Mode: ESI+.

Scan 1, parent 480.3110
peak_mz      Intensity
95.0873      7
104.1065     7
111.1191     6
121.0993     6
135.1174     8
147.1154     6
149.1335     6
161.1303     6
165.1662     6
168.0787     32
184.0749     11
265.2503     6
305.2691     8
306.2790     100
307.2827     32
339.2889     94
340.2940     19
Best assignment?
Ion formula C23H47NO7P+; adduct and structure open. (p = 0.99). Retention time: 6.5 min.
Fragment ions: 339.2889: C21H39O3+; 306.2790: C20H36NO+; 305.2691: C17H37O4+; 184.0749: C5H15NO4P+; 168.0787: C5H15NO3P+; 149.1335: C11H17+; 135.1174: C10H15+; 104.1065: C5H14NO+

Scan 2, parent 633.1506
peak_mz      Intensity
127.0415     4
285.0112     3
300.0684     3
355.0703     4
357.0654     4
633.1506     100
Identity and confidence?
No confident match or formula. Retention time: 9.2 min.

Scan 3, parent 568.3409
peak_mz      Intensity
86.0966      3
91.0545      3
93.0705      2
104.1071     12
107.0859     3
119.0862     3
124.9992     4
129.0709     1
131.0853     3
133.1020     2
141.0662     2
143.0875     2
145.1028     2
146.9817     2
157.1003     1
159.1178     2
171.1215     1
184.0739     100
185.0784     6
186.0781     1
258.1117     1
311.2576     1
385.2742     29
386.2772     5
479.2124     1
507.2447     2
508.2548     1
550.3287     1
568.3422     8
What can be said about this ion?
Fragments are those of a lysophosphatidylcholine. Mass fits LPC 22:6, C30H50NO7P, as [M+H]+. Retention time: 6.4 min.
Fragment ions: 568.3422: C30H51NO7P+ (precursor); 184.0739: C5H15NO4P+; 104.1071: C5H14NO+

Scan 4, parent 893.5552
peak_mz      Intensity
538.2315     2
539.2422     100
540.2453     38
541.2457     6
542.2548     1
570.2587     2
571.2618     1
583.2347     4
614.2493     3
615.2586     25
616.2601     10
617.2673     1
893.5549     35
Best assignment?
Unassigned. Retention time: 9.7 min.

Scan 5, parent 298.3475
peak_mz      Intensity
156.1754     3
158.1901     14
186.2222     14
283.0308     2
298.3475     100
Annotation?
Ion formula C20H44N+; adduct and structure open. Class: Organonitrogen compounds. (p = 1.00). Retention time: 6.3 min.
Fragment ions: 298.3475: C20H44N+ (precursor); 186.2222: C12H28N+; 158.1901: C10H24N+; 156.1754: C10H22N+

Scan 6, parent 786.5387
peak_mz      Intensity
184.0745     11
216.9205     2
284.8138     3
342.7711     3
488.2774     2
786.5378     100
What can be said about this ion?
No annotation. Retention time: 10.0 min.

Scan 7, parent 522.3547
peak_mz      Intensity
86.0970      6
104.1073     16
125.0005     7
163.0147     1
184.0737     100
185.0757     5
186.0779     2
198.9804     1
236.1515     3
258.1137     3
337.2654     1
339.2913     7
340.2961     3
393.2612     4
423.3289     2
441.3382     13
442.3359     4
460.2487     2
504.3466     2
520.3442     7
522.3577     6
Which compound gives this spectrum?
[M+H]+ of LPC 18:1, C26H52NO7P (rule-based lipid annotation). Retention time: 6.8 min.
Fragment ions: 522.3577: C26H53NO7P+ (precursor); 339.2913: C21H39O3+; 184.0737: C5H15NO4P+; 125.0005: C2H6O4P+; 104.1073: C5H14NO+; 86.0970: C5H12N+

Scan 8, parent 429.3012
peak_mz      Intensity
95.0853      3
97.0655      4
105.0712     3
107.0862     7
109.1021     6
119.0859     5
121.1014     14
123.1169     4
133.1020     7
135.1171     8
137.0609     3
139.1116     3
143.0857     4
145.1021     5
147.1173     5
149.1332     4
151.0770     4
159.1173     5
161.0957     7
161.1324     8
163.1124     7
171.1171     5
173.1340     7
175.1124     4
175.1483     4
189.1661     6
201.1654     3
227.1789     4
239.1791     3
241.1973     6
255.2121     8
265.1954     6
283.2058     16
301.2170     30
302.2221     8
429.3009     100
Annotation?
Ion formula C27H41O4+; adduct and structure open. Class: Prenol lipids. (p = 0.99). Retention time: 7.4 min.
Fragment ions: 429.3009: C27H41O4+ (precursor); 301.2170: C20H29O2+; 283.2058: C20H27O+; 265.1954: C20H25+; 255.2121: C19H27+; 241.1973: C18H25+; 239.1791: C18H23+; 201.1654: C15H21+; 175.1483: C13H19+; 175.1124: C12H15O+; 173.1340: C13H17+; 171.1171: C13H15+; 163.1124: C11H15O+; 161.1324: C12H17+; 159.1173: C12H15+; 149.1332: C11H17+; 147.1173: C11H15+; 145.1021: C11H13+; 143.0857: C11H11+; 139.1116: C9H15O+; 137.0609: C8H9O2+; 135.1171: C10H15+; 133.1020: C10H13+; 123.1169: C9H15+; 121.1014: C9H13+; 119.0859: C9H11+; 109.1021: C8H13+; 107.0862: C8H11+; 105.0712: C8H9+; 97.0655: C6H9O+; 95.0853: C7H11+
Possible structures for C27H40O4 [M+H]+ (probability): 0.12 CC(=O)OC1CC2C3(C)CCCC(C)(C)C3CCC2(C)C2CC=C(C=O)C(C=O)C12C; 0.88 other

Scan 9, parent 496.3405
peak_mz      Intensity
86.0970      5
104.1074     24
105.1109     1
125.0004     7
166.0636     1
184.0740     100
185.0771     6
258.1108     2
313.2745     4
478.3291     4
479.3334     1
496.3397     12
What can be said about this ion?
Level 3: LPC 16:0 | C24H50NO7P | [M+H]+. Retention time: 6.5 min.
Fragment ions: 496.3397: C24H51NO7P+ (precursor); 478.3291: C24H49NO6P+ (H2O lost); 313.2745: C19H37O3+; 184.0740: C5H15NO4P+; 125.0004: C2H6O4P+; 104.1074: C5H14NO+; 86.0970: C5H12N+

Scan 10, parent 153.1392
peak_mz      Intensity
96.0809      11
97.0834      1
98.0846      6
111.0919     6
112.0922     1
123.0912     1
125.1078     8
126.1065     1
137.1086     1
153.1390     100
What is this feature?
Ion formula C9H17N2+; adduct and structure open. Class: Azepanes. (p = 1.00). Retention time: 12.2 min.
Fragment ions: 153.1390: C9H17N2+ (precursor); 137.1086: C8H13N2+ (CH4 lost); 125.1078: C7H13N2+ (C2H4 lost); 123.0912: C7H11N2+ (C2H6 lost); 111.0919: C6H11N2+ (C3H6 lost); 96.0809: C6H10N+ (C3H7N lost)

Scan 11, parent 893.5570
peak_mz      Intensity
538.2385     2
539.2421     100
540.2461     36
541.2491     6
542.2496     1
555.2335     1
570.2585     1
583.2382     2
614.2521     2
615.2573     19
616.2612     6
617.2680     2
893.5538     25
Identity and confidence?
Unassigned. Retention time: 9.7 min.

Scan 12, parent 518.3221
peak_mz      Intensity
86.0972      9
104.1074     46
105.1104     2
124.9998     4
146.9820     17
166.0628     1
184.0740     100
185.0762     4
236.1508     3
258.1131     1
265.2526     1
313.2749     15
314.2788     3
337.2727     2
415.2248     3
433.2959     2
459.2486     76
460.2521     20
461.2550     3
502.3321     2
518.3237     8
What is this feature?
Ion formula C24H50NNaO7P+; adduct and structure open. Class: Glycerophospholipids. (p = 1.00). Retention time: 6.5 min.
Fragment ions: 518.3237: C24H50NNaO7P+ (precursor); 459.2486: C21H41NaO7P+ (C3H9N lost); 313.2749: C19H37O3+; 146.9820: C2H5NaO4P+; 104.1074: C5H14NO+; 86.0972: C5H12N+

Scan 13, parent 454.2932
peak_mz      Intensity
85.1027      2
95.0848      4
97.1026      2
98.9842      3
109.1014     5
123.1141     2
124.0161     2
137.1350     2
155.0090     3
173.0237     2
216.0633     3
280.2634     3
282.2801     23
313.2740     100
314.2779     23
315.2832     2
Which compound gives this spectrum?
[M+H]+ of LPE 16:0, C21H44NO7P (rule-based lipid annotation). Retention time: 6.4 min.
Fragment ions: 313.2740: C19H37O3+; 282.2801: C18H36NO+; 109.1014: C8H13+

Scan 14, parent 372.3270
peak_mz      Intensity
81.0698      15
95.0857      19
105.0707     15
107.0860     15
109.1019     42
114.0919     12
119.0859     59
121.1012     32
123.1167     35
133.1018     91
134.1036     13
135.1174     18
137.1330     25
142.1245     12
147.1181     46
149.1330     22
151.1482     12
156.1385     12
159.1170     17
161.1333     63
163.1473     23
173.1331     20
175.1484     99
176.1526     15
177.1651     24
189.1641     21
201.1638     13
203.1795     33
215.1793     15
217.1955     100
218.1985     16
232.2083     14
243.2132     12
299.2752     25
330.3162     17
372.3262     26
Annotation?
Ion formula probably C25H42NO+. (p = 0.83). Retention time: 7.5 min.
Fragment ions: 372.3262: C25H42NO+ (precursor); 330.3162: C23H40N+ (C2H2O lost); 299.2752: C22H35+ (C3H7NO lost); 217.1955: C16H25+; 215.1793: C16H23+; 203.1795: C15H23+; 201.1638: C15H21+; 189.1641: C14H21+; 177.1651: C13H21+; 175.1484: C13H19+; 173.1331: C13H17+; 161.1333: C12H17+; 159.1170: C12H15+; 156.1385: C9H18NO+; 151.1482: C11H19+; 149.1330: C11H17+; 147.1181: C11H15+; 137.1330: C10H17+; 135.1174: C10H15+; 133.1018: C10H13+; 123.1167: C9H15+; 121.1012: C9H13+; 119.0859: C9H11+; 114.0919: C6H12NO+; 109.1019: C8H13+; 107.0860: C8H11+; 105.0707: C8H9+; 95.0857: C7H11+; 81.0698: C6H9+

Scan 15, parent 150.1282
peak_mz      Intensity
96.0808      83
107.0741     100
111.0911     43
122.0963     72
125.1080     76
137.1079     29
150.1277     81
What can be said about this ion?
Ion formula C10H16N+; adduct and structure open. (p = 1.00). Retention time: 12.0 min.
Fragment ions: 150.1277: C10H16N+ (precursor); 122.0963: C8H12N+ (C2H4 lost); 107.0741: C7H9N+•; 96.0808: C6H10N+ (C4H6 lost)

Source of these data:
Organism or sample type: Kyphosus
MS platform: maXis
Preparation in this study: Digesta homogenized in 50% MeOH/H2O (1:20 w/v), extracted at 4 C, dried, reconstituted with sulfadimethoxine internal standard. Kinetex polar C18 column, water/acetonitrile with 0.1% formic acid, Bruker maXis HD qToF, ESI positive, DDA.
Sample: gut section: stomach; extract: 50% MeOH/H2O; method: polar C18, ESI positive, DDA, maXis HD; material: gut digesta
Project: Fishgut Samples from Kona June 2019
